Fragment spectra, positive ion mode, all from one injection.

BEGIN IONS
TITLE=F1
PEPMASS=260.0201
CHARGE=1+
94.041 36
108.003 76 C6H4S+•
120.044 23 C7H6NO+ (C6H4S2 lost)
122.006 58 C6H4NS+ (C7H6OS lost)
125.005 21 C6H5OS+ (C7H5NS lost)
130.040 18
138.967 22
148.075 20
148.080 30
148.086 21
165.978 417 C7H4NS2+ (C6H6O lost)
166.986 285 C7H5NS2+•
236.950 128
260.020 999 C13H10NOS2+ precursor
END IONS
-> Ion C13H10NOS2+, likely [M+H]+ of C13H9NOS2; structure open. Elutes at 13.8 min.
Structure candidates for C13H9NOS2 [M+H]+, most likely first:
- 4-(1,3-benzothiazol-2-ylsulfanyl)phenol, Oc1ccc(Sc2nc3ccccc3s2)cc1 0.16
- not listed 0.84

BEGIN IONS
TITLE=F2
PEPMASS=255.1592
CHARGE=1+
57.070 252 C4H9+ (C10H14O4 lost)
67.054 87 C5H7+ (C9H16O4 lost)
83.049 72 C5H7O+ (C9H16O3 lost)
95.085 79 C7H11+ (C7H12O4 lost)
107.085 103 C8H11+ (C6H12O4 lost)
109.101 226 C8H13+ (C6H10O4 lost)
121.101 82 C9H13+ (C5H10O4 lost)
123.080 76 C8H11O+ (C6H12O3 lost)
137.096 73 C9H13O+ (C5H10O3 lost)
139.075 133 C8H11O2+ (C6H12O2 lost)
148.070 67
148.075 94
148.080 123
148.086 102
148.091 71
149.132 158 C11H17+ (C3H6O4 lost)
151.148 115 C11H19+ (C3H4O4 lost)
167.143 92 C11H19O+ (C3H4O3 lost)
195.138 999 C12H19O2+ (C2H4O2 lost)
209.117 348 C12H17O3+ (C2H6O lost)
237.112 175
255.159 135 C14H23O4+ precursor
END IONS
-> Ion C14H23O4+, likely [M+H]+ of C14H22O4; structure open. Elutes at 13.8 min.

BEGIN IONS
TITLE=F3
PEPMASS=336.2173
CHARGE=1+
71.085 47 C5H11+
81.070 54 C6H9+
91.054 113 C7H7+ benzyl/tropylium
119.049 146 C8H7O+
120.081 41
123.044 198 C7H7O2+
136.076 934 C8H10NO+ tyrosine immonium
147.044 76 C9H7O2+ (C10H23NO2 lost)
148.067 57
148.072 68
148.077 99
148.083 139
148.088 85
148.093 73
165.055 478 C9H9O3+ (C10H21NO lost)
182.081 999 C9H12NO3+ (C10H18O lost)
290.211 46 C18H28NO2+ (CH2O2 lost)
END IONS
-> Neutral formula C19H29NO4 ([M+H]+); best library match C10:0 N-Acyl Tyrosine, SMILES CCCCCCCCCC(=O)NC(Cc1ccc(O)cc1)C(=O)O. Compound class: Organic acids and derivatives > Carboxylic acids and derivatives. Elutes at 13.8 min.

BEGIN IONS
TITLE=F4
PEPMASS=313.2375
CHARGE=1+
67.054 129 C5H7+
69.070 162 C5H9+
81.070 172 C6H9+
83.085 210 C6H11+
95.085 244 C7H11+
109.101 999 C8H13+
121.101 203 C9H13+ (C9H20O4 lost)
123.080 138 C8H11O+ (C10H22O3 lost)
123.117 279 C9H15+ (C9H18O4 lost)
135.117 171 C10H15+ (C8H18O4 lost)
137.132 131 C10H17+ (C8H16O4 lost)
143.107 139 C8H15O2+ (C10H18O2 lost)
148.069 160
148.075 166
148.080 290
148.086 217
148.092 159
149.132 199 C11H17+ (C7H16O4 lost)
151.148 200 C11H19+ (C7H14O4 lost)
191.179 175 C14H23+ (C4H10O4 lost)
231.211 336 C17H27+ (CH6O4 lost)
295.227 234 C18H31O3+ (H2O lost)
END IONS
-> Ion formula C18H33O4+; adduct and structure open. Elutes at 14.1 min.

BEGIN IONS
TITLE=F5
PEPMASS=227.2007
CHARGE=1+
55.054 286 C4H7+ (C10H20O2 lost)
57.070 118 C4H9+ (C10H18O2 lost)
67.054 307 C5H7+ (C9H20O2 lost)
69.070 789 C5H9+ (C9H18O2 lost)
81.070 349 C6H9+ (C8H18O2 lost)
83.085 230 C6H11+ (C8H16O2 lost)
85.065 255 C5H9O+ (C9H18O lost)
93.070 190 C7H9+ (C7H18O2 lost)
95.085 999 C7H11+ (C7H16O2 lost)
99.080 96 C6H11O+ (C8H16O lost)
105.070 107 C8H9+ (C6H18O2 lost)
107.085 329 C8H11+ (C6H16O2 lost)
109.101 942 C8H13+ (C6H14O2 lost)
121.101 569 C9H13+ (C5H14O2 lost)
123.117 414 C9H15+ (C5H12O2 lost)
135.117 480
149.132 488 C11H17+ (C3H10O2 lost)
151.148 811 C11H19+ (C3H8O2 lost)
153.127 84 C10H17O+ (C4H10O lost)
186.185 188
191.179 674 C14H23+ (2 H2O lost)
227.201 133 C14H27O2+ precursor
END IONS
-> Ion C14H27O2+, likely [M+H]+ of C14H26O2; structure open. Elutes at 14.1 min.

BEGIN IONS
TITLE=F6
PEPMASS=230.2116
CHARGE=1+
57.070 163 C4H9+ (C9H19NO2 lost)
62.060 90 C2H8NO+ (C11H20O lost)
72.044 99 C3H6NO+ (C10H22O lost)
148.082 45
184.206 91 C12H26N+ (CH2O2 lost)
202.216 999 C12H28NO+ (CO lost)
212.201 380 C13H26NO+ (H2O lost)
230.211 738 C13H28NO2+ precursor
END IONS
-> Ion C13H28NO2+, likely [M+H]+ of C13H27NO2; structure open. Elutes at 14.1 min.

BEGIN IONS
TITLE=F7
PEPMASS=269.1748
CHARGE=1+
57.070 166 C4H9+
67.054 55 C5H7+
73.065 78 C4H9O+ (C11H16O3 lost)
95.085 117 C7H11+ (C8H14O4 lost)
107.085 88 C8H11+ (C7H14O4 lost)
109.101 175 C8H13+ (C7H12O4 lost)
111.080 56 C7H11O+ (C8H14O3 lost)
121.101 55 C9H13+ (C6H12O4 lost)
123.117 49 C9H15+ (C6H10O4 lost)
135.080 152 C9H11O+ (C6H14O3 lost)
135.117 54 C10H15+ (C5H10O4 lost)
137.096 141 C9H13O+ (C6H12O3 lost)
139.075 121 C8H11O2+ (C7H14O2 lost)
149.132 147 C11H17+ (C4H8O4 lost)
151.148 126 C11H19+ (C4H6O4 lost)
167.143 84 C11H19O+ (C4H6O3 lost)
175.148 64 C13H19+ (C2H6O4 lost)
191.143 62 C13H19O+ (C2H6O3 lost)
193.159 98 C13H21O+ (C2H4O3 lost)
195.138 999 C12H19O2+ (C3H6O2 lost)
237.148 85 C14H21O3+ (CH4O lost)
269.175 235 C15H25O4+ precursor
END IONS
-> Ion C15H25O4+, likely [M+H]+ of C15H24O4; structure open. Elutes at 14.2 min.

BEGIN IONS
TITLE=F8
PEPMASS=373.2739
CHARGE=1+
67.054 54 C5H7+
75.053 44
81.070 85 C6H9+
95.085 44 C7H11+
105.070 106 C8H9+
107.085 88 C8H11+
119.085 85 C9H11+
143.086 58 C11H11+
145.101 57 C11H13+
147.117 48 C11H15+
157.101 45 C12H13+
159.117 58 C12H15+
185.132 60 C14H17+ (C10H20O3 lost)
213.164 123 C16H21+ (C8H16O3 lost)
245.154 48 C16H21O2+ (C8H16O lost)
272.042 51
284.266 147
302.078 48
337.253 90 C24H33O+ (2 H2O lost)
355.263 999 C24H35O2+ (H2O lost)
369.974 44
373.274 313 C24H37O3+ precursor
END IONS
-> Ion formula C24H37O3+; adduct and structure open. Likely class: Steroids and steroid derivatives. Elutes at 14.2 min.

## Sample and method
Source: Escherichia coli
MS platform: Orbitrap Fusion Lumos
Preparation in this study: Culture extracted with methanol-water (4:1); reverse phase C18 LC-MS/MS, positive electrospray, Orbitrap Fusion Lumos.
Extract: methanol-water (4:1)
Method: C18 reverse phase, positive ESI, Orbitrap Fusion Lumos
Material: bacterial culture
Treatment: untreated
Strain: BL21(DE3)
Genotype: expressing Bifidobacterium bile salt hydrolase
Bile acid set: unconjugated (CD)
Study: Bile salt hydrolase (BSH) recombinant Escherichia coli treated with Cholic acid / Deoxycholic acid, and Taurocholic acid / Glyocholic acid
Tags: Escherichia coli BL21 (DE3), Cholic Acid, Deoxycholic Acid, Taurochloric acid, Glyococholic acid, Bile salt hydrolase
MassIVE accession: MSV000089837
